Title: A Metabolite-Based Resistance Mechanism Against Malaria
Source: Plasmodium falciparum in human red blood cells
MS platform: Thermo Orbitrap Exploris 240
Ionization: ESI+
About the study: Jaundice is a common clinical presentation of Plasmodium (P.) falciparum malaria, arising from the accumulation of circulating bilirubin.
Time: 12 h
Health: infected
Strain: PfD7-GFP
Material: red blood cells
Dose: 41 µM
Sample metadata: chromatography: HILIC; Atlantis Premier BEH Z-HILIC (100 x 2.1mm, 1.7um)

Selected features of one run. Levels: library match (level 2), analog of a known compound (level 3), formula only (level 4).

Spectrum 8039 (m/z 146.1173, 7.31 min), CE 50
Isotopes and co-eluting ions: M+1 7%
strong (>30%): 72.0807 [C4H10N+ loss of C3H6O2] 146.1175 [C7H16NO2+ (precursor)]
medium (5-30%): 43.0177 [C2H3O+] 58.0650 [C3H8N+ loss of C4H8O2] 59.0729 60.0807 [C3H10N+ loss of C4H6O2] 87.0440 [C4H7O2+ loss of C3H9N] 112.1121
weak (<5%): 45.0334 [C2H5O+] 59.0490 [C3H7O+ loss of C4H9NO]
Result: Level 3: related to the [M+H]+ ion of Valine betaine, CC(C)C(C(=O)[O-])[N+](C)(C)C, with -CH2 (-14.0157 Da). That gives C7H15NO2 ([M+H]+). Suggests one CH2 fewer (demethylated form or lower homolog). Treat the relationship as a lead only.

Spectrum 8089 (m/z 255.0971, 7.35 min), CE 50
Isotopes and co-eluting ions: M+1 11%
strong (>30%): 123.0552 [C6H7N2O+]
medium (5-30%): 57.0335 [C3H5O+] 106.0286 [C6H4NO+]
weak (<5%): 73.0285 [C3H5O2+]
Result: C11H15N2O5, seen as [M]+. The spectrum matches Nicotinamide riboside, NC(=O)c1ccc[n+](C2OC(CO)C(O)C2O)c1 (MSI level 2). Compound class: Organic oxygen compounds > Organooxygen compounds.

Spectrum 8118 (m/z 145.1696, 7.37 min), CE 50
strong (>30%): 58.0652 [C3H8N+ loss of C5H13N] 62.9292 72.0805 [C4H10N+ loss of C4H11N] 85.0285 86.0316 100.1122 [C6H14N+ loss of C2H7N] 121.9658
medium (5-30%): 60.0809 [C3H10N+ loss of C5H11N]
Result: The ion is C8H21N2+. Class: Organonitrogen compounds. (p = 0.99)

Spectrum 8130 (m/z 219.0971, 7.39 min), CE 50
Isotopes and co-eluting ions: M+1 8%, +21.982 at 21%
strong (>30%): 84.0442 [C4H6NO+] 130.0497 [C5H8NO3+ loss of C3H7NO2]
medium (5-30%): 66.0209 130.0377 184.0607 [C8H10NO4+ loss of H2O + NH3]
Result: The ion is C8H15N2O5+. Class: Carboxylic acids and derivatives. (p = 1.00).
Candidates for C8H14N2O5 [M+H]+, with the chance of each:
- Alanine glutamate, CC(N)C(=O)NC(CCC(=O)O)C(=O)O 0.15
- CC(NC(=O)CCC(N)C(=O)O)C(=O)O 0.06
- something else 0.79

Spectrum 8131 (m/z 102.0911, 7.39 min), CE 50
strong (>30%): 46.0649 [C2H8N+ loss of C3H4O] 58.0652 [C3H8N+ loss of C2H4O] 74.0963 [C4H12N+ loss of CO] 102.0911 [C5H12NO+ (precursor)]
Result: The ion is C5H12NO+. Possibly formed in the source. (p = 1.00)

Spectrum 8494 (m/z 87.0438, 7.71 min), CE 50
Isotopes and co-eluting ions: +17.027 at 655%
strong (>30%): 43.0179 [C2H3O+ loss of C2H4O] 45.0334 [C2H5O+ loss of C2H2O] 87.0439 [C4H7O2+ (precursor)]
medium (5-30%): 42.0339
Result: The ion is C4H7O2+. Possibly formed in the source. (p = 0.98)

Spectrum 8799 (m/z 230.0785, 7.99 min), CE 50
strong (>30%): 70.0652 [C4H8N+] 142.0867 [C7H12NO2+ loss of CH5KO2] 143.0900 223.2394
Result: The ion is C8H17KNO4+. Another ion of the same compound would help confirm this. (p = 0.98)

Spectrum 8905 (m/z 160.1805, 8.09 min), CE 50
strong (>30%): 72.0807 [C4H10N+ loss of C4H12N2] 100.0757
medium (5-30%): 123.0144
Result: The ion is C8H22N3+. (p = 1.00)

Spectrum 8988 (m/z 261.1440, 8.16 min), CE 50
strong (>30%): 84.0442 [C4H6NO+] 86.0965 [C5H12N+] 90.0762 132.1015 [C6H14NO2+]
Result: C11H21N2O5+; most likely C11H20N2O5 as [M+H]+. No structure assigned. Class: Carboxylic acids and derivatives. (p = 0.99).
Candidates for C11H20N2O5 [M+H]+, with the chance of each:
- gamma-Glutamylleucine, CC(C)CC(NC(=O)CCC(N)C(=O)O)C(=O)O 0.19
- gamma-Glu-Ile, CCC(C)C(NC(=O)CCC(N)C(=O)O)C(=O)O 0.11
- Glu-Leu, CC(C)CC(NC(=O)C(N)CCC(=O)O)C(=O)O 0.09
- something else 0.61

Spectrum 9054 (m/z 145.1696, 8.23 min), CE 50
strong (>30%): 58.0651 [C3H8N+ loss of C5H13N] 62.9290 100.1121 [C6H14N+ loss of C2H7N] 121.9663
medium (5-30%): 72.0809 [C4H10N+ loss of C4H11N] 79.9329
Result: C8H21N2+; most likely C8H20N2 as [M+H]+. No structure assigned. Class: Organonitrogen compounds. (p = 0.98).
Candidates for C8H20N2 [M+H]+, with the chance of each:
- 1-N,1-N,3-N,3-N-tetramethylbutane-1,3-diamine, CC(CCN(C)C)N(C)C 0.12
- 1-N,3-N-diethylbutane-1,3-diamine, CCNCCC(C)NCC 0.03
- something else 0.85

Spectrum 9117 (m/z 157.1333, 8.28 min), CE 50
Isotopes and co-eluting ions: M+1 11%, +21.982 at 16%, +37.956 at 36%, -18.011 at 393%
strong (>30%): 49.0234 70.0653 [C4H8N+ loss of C4H9NO] 85.0836 113.1074 [C6H13N2+ loss of C2H4O] 114.0913 [C6H12NO+ loss of C2H5N]
Result: C8H17N2O+; most likely C8H16N2O as [M+H]+. No structure assigned. (p = 0.90)

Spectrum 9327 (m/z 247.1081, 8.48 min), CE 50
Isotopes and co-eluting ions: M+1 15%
strong (>30%): 144.9925 [C3H6NaO3S+] 247.1079 [C8H20N2NaO3S+ (precursor)]
medium (5-30%): 125.1049 [C5H14N2Na+] 142.0551 190.0509 [C5H13NNaO3S+ loss of C3H7N]
Result: C8H20N2NaO3S+; most likely C8H20N2O3S as [M+Na]+. No structure assigned. Class: Organic sulfonic acids and derivatives. (p = 0.90).
Candidates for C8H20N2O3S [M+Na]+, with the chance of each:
- 3-[3-aminopropyl(dimethyl)azaniumyl]propane-1-sulfonate, C[N+](C)(CCCN)CCCS(=O)(=O)[O-] 0.24
- something else 0.76

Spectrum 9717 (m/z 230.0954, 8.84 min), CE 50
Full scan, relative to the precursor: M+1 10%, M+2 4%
strong (>30%): 60.0807 [C3H10N+ protonated trimethylamine] 127.0323 [C5H7N2S+]
medium (5-30%): 68.0496 [C4H6N+] 69.0574 186.1064 [C8H16N3S+ loss of CO2] 230.0951 [C9H16N3O2S+ (precursor)]
Result: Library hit: Ergothioneine; C9H16N3O2S; [M]+; C[N+](C)(C)C(Cc1c[nH]c(=S)[nH]1)C(=O)O. (Organic acids and derivatives > Carboxylic acids and derivatives)

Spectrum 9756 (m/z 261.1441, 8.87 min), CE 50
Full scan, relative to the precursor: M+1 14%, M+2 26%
strong (>30%): 84.0441 [C4H6NO+] 86.0963 [C5H12N+]
medium (5-30%): 53.9727 66.9756 68.9538 130.0494 [C5H8NO3+] 132.1017 [C6H14NO2+] 158.8376 198.1125 [C10H16NO3+ loss of CH5NO2]
Result: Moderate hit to gamma-Glutamylleucine, CC(C)CC(NC(=O)CCC(N)C(=O)O)C(=O)O; C11H20N2O5 as [M+H]+. The formula is firmer than the structure.

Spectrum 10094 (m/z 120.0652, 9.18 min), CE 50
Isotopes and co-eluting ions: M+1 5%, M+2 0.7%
strong (>30%): 56.0494 [C3H6N+ loss of CH2O2 + H2O] 74.0599 [C3H8NO+ loss of CH2O2]
medium (5-30%): 57.0334 [C3H5O+ loss of CH5NO2] 84.0442 [C4H6NO+ loss of 2 H2O] 102.0548 [C4H8NO2+ loss of H2O] 120.0653 [C4H10NO3+ (precursor)]
Result: C4H10NO3+; most likely C4H9NO3 as [M+H]+. No structure assigned. Class: Carboxylic acids and derivatives. (p = 1.00).
Candidates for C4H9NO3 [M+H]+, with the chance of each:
- threonine, CC(O)C(N)C(=O)O 0.16
- something else 0.84

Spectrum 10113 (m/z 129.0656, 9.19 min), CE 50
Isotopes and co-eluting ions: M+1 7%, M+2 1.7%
strong (>30%): 83.0602 [C4H7N2+ loss of CH2O2]
medium (5-30%): 112.0999 129.0658 [C5H9N2O2+ (precursor)]
Result: C5H9N2O2+; most likely C5H8N2O2 as [M+H]+. No structure assigned. Class: Carboxylic acids and derivatives. (p = 0.96).
Candidates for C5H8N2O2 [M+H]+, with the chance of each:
- 3-methyl-4,5-dihydro-1H-pyrazole-5-carboxylic acid, CC1=NNC(C(=O)O)C1 0.10
- 2-Amino-4-cyanobutanoic acid, N#CCCC(N)C(=O)O 0.06
- 2-methyl-4,5-dihydro-1H-imidazole-5-carboxylic acid, CC1=NCC(C(=O)O)N1 0.05
- 1,4,5,6-tetrahydropyridazine-6-carboxylic acid, O=C(O)C1CCC=NN1 0.04
- something else 0.75

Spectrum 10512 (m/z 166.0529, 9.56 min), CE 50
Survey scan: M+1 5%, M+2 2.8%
strong (>30%): 56.0494 [C3H6N+] 74.0236 [C2H4NO2+ loss of C3H8OS]
medium (5-30%): 74.0601 [C3H8NO+ loss of C2H4O2S] 75.0262 102.0549 [C4H8NO2+ (*CCC(N)C(=O)O)] 120.0807 149.0270 [C5H9O3S+ loss of NH3] 166.0533 [C5H12NO3S+ (precursor)]
Result: [M+H]+, C5H11NO3S, CS(=O)CCC(N)C(=O)O, Methionine sulfoxide [level 2]. (Carboxylic acids and derivatives)

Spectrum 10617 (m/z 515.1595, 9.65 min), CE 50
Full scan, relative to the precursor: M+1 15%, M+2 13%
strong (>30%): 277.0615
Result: The ion is C16H36KN4O8S2+. Another ion of the same compound would help confirm this. (p = 0.98)

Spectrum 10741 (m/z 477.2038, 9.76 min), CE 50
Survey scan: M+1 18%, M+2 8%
strong (>30%): 239.1059
medium (5-30%): 88.0755 [C4H10NO+] 131.1178 [C6H15N2O+]
weak (<5%): 152.0374 [C4H10NO3S+]
Result: The ion is C16H37N4O8S2+. Class: Diazinanes. (p = 0.99)

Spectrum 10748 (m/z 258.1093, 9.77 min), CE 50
strong (>30%): 104.1069 [C5H14NO+] 124.9999 [C2H6O4P+]
medium (5-30%): 60.0809 [C3H10N+] 61.0879 86.0965 [C5H12N+] 184.0730 [C5H15NO4P+ loss of C3H6O2]
Result: Glycero-3-phosphocholine, C8H21NO6P, [M]+, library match (level 2). SMILES C[N+](C)(C)CCOP(=O)(O)OCC(O)CO. Belongs to Lipids and lipid-like molecules / Glycerophospholipids.

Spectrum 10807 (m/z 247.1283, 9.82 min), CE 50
strong (>30%): 72.0807 [C4H10N+] 84.0445 [C4H6NO+]
medium (5-30%): 67.0796 118.0865 [C5H12NO2+]
Result: C10H19N2O5+; most likely C10H18N2O5 as [M+H]+. No structure assigned. Class: Carboxylic acids and derivatives. (p = 0.99).
Candidates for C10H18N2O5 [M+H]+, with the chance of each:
- gamma-glutamylvaline, CC(C)C(NC(=O)CCC(N)C(=O)O)C(=O)O 0.29
- H-glu-val-oh, CC(C)C(NC(=O)C(N)CCC(=O)O)C(=O)O 0.11
- something else 0.60

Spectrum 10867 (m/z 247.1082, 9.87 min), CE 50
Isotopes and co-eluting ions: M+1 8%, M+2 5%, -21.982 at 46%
strong (>30%): 83.9578 144.9934 [C3H6NaO3S+] 247.1094 [C8H20N2NaO3S+ (precursor)]
medium (5-30%): 84.0804 [C5H10N+] 225.0063
Result: The ion is C8H20N2NaO3S+. Class: Organic sulfonic acids and derivatives. Another ion of the same compound would help confirm this. (p = 0.98)

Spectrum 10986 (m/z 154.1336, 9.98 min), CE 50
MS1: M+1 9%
strong (>30%): 95.0602 [C5H7N2+ loss of C3H9N] 154.1338 [C8H16N3+ (precursor)]
medium (5-30%): 60.0807 [C3H10N+ loss of C5H6N2] 68.0495 [C4H6N+ loss of C4H10N2]
Result: The ion is C8H16N3+. Possibly formed in the source. (p = 1.00)

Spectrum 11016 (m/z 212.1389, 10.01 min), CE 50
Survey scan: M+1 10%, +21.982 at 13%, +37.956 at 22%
strong (>30%): 60.0806 [C3H10N+] 111.0551 [C5H7N2O+] 153.0656 [C7H9N2O2+ loss of C3H9N]
medium (5-30%): 58.0651 [C3H8N+] 83.0605 [C4H7N2+] 99.0549 [C4H7N2O+] 109.0763 [C6H9N2+] 125.0712 [C6H9N2O+ loss of C4H9NO] 135.0546 [C7H7N2O+ loss of C3H11NO]
weak (<5%): 64.0926
Result: The ion is C10H18N3O2+. (p = 1.00)

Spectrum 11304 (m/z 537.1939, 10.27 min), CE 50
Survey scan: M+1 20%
strong (>30%): 104.1073 [C5H14NO+] 221.0185 280.0912 [C8H20NNaO6P+] 427.3819
Result: The ion is C16H40N2NaO12P2+. Class: Glycerophospholipids. (p = 0.97)

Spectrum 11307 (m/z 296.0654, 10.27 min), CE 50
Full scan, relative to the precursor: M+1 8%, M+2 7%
strong (>30%): 86.0963 [C5H12N+] 104.1069 [C5H14NO+ choline]
medium (5-30%): 236.9922 [C5H11KO6P+ (*CCOP(=O)([O-])OCC(O)CO)] 296.0662 [C8H20KNO6P+ (precursor)]
weak (<5%): 60.0807 [C3H10N+ protonated trimethylamine] 238.1874
Result: C8H20NO6P, seen as [M+K]+; assigned to Glycero-3-phosphocholine, C[N+](C)(C)CCOP(=O)([O-])OCC(O)CO. Class: Glycerophospholipids. (p = 0.95).
Candidates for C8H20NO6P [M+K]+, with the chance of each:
- Glycero-3-phosphocholine, C[N+](C)(C)CCOP(=O)([O-])OCC(O)CO 0.95
- something else 0.05

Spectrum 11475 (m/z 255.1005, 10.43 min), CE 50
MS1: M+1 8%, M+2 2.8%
strong (>30%): 147.1128 [C6H15N2O2+] 157.1336 [C8H17N2O+ loss of H2O4S] 207.0796 [C7H15N2O3S+ loss of CH4O2]
medium (5-30%): 84.0809 [C5H10N+] 98.0839 99.0917 [C5H11N2+] 112.0994 127.1229 [C7H15N2+] 128.0946 255.1023 [C8H19N2O5S+ (precursor)]
Result: Tentative composition C8H19N2O5S+. (p = 0.61).
Candidates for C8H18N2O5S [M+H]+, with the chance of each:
- O=S(=O)(O)CC[N+]1([O-])CCN(CCO)CC1 (in silico) 0.16
- something else 0.84

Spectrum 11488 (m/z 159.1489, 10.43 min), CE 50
strong (>30%): 44.0496 [C2H6N+] 72.0808 [C4H10N+ loss of C4H9NO] 131.1176 [C6H15N2O+ loss of C2H4] 153.1426
Result: The ion is C8H19N2O+. (p = 0.99)

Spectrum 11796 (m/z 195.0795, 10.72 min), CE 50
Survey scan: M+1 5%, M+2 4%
strong (>30%): 195.0794 [C6H15N2O3S+ (precursor)]
medium (5-30%): 44.0494 [C2H6N+] 45.0334 [C2H5O+] 70.0651 [C4H8N+] 87.0916 [C4H11N2+] 89.0596 [C4H9O2+] 99.0917 [C5H11N2+ loss of CH4O3S] 152.0374 [C4H10NO3S+ loss of C2H5N]
weak (<5%): 56.0494 [C3H6N+] 85.0758 [C4H9N2+]
Result: The ion is C6H15N2O3S+. Class: Diazinanes. (p = 1.00)

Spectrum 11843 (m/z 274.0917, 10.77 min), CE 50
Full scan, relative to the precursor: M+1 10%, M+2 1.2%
strong (>30%): 121.0284 [C7H5O2+]
medium (5-30%): 60.0443 [C2H6NO+] 84.0446 [C4H6NO+] 95.0494 [C6H7O+] 98.9843 167.0333 [C8H7O4+] 179.0333 [C9H7O4+ loss of C2H9NO3] 197.0447 [C9H9O5+ loss of C2H7NO2] 200.1542
Result: The ion is C11H16NO7+. Class: Carboxylic acids and derivatives. (p = 1.00)

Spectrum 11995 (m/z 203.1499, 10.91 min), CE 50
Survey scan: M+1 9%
strong (>30%): 46.0650 [C2H8N+] 70.0651 [C4H8N+] 116.0705 [C5H10NO2+ loss of C3H9N3] 203.1502 [C8H19N4O2+ (precursor)]
medium (5-30%): 71.0603 [C3H7N2+] 88.0870 [C3H10N3+] 158.1289 [C7H16N3O+ loss of CH3NO]
Result: C8H19N4O2+; most likely C8H18N4O2 as [M+H]+. No structure assigned. Class: Carboxylic acids and derivatives. (p = 0.99)

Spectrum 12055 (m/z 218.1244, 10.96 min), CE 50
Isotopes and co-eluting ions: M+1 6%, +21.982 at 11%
strong (>30%): 60.0556 70.0650 [C4H8N+] 175.1192 [C6H15N4O2+ loss of HNCO]
medium (5-30%): 79.9953 116.0711 [C5H10NO2+] 201.0976 [C7H13N4O3+ loss of NH3] 218.1266 [C7H16N5O3+ (precursor)]
Result: C7H16N5O3+; most likely C7H15N5O3 as [M+H]+. No structure assigned. Class: Carboxylic acids and derivatives. (p = 0.99).
Candidates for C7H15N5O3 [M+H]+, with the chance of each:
- carbamoyl 2-amino-5-(diaminomethylideneamino)pentanoate, NC(=O)OC(=O)C(N)CCCN=C(N)N 0.13
- NC(=O)NC(CCCN=C(N)N)C(=O)O 0.09
- something else 0.78

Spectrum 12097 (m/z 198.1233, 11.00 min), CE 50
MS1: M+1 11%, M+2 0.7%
strong (>30%): 95.0603 [C5H7N2+]
medium (5-30%): 60.0807 [C3H10N+] 68.0495 [C4H6N+] 154.1338 [C8H16N3+ loss of CO2]
Result: The ion is C9H16N3O2+. Class: Carboxylic acids and derivatives. (p = 1.00)

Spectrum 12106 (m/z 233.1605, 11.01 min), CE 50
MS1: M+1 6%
strong (>30%): 70.0651 [C4H8N+] 90.0628 112.1123 [C7H14N+] 121.0713 128.1072 [C7H14NO+] 130.0980 [C5H12N3O+] 156.1023 [C8H14NO2+ loss of CH7N3O] 174.1124 [C8H16NO3+ loss of CH5N3] 233.1611 [C9H21N4O3+ (precursor)]
Result: C9H21N4O3+; most likely C9H20N4O3 as [M+H]+. No structure assigned. Class: Carboxylic acids and derivatives. (p = 0.94).
Candidates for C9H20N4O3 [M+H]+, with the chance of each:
- CC(O)CNC(CCCN=C(N)N)C(=O)O (in silico) 0.16
- something else 0.84

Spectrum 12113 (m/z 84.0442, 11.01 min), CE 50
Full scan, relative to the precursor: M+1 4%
strong (>30%): 56.0494 [C3H6N+ loss of CO] 84.0442 [C4H6NO+ (precursor)]
medium (5-30%): 41.0385 [C3H5+ loss of HNCO]
weak (<5%): 42.0338 [C2H4N+ loss of C2H2O]
Result: The ion is C4H6NO+. Possibly formed in the source. (p = 1.00)

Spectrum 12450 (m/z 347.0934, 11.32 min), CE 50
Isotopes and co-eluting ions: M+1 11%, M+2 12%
strong (>30%): 347.0938 [C10H23N2O7S2+ (precursor)]
medium (5-30%): 70.0649 [C4H8N+] 84.0806 [C5H10N+] 97.0758 [C5H9N2+] 112.0993 192.0559 196.0644 [C6H14NO4S+] 221.0959 [C8H17N2O3S+] 239.1059 [C8H19N2O4S+]
weak (<5%): 164.0387
Result: C10H23N2O7S2+; most likely C10H22N2O7S2 as [M+H]+. No structure assigned. Class: Diazinanes. (p = 0.97).
Candidates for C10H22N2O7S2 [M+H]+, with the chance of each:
- O=S(=O)(O)CCOCCN1CCN(CCS(=O)(=O)O)CC1 (in silico) 0.21
- O=S(=O)(O)CCOS(=O)(=O)CCN1CCN(CCO)CC1 0.05
- something else 0.74

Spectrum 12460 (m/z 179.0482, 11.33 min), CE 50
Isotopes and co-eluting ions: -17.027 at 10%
strong (>30%): 76.0214 [C2H6NS+]
medium (5-30%): 58.9948 [C2H3S+] 116.0164 [C4H6NOS+ loss of CH5NO2] 162.0219 [C5H8NO3S+ loss of NH3]
Result: [M+H]+ of C5H10N2O3S: Cys-gly, NC(CS)C(=O)NCC(=O)O, or an isomer much like it. Class: Carboxylic acids and derivatives. (p = 0.91).
Candidates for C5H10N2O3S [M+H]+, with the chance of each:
- Cys-gly, NC(CS)C(=O)NCC(=O)O 0.91
- something else 0.09

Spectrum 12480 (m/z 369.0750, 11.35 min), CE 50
strong (>30%): 58.0651 [C3H8N+] 84.0809 [C5H10N+] 199.2445
medium (5-30%): 301.0085 329.3359
Result: C10H22N2NaO7S2+; most likely C10H22N2O7S2 as [M+Na]+. No structure assigned. Another ion of the same compound would help confirm this. (p = 0.91)
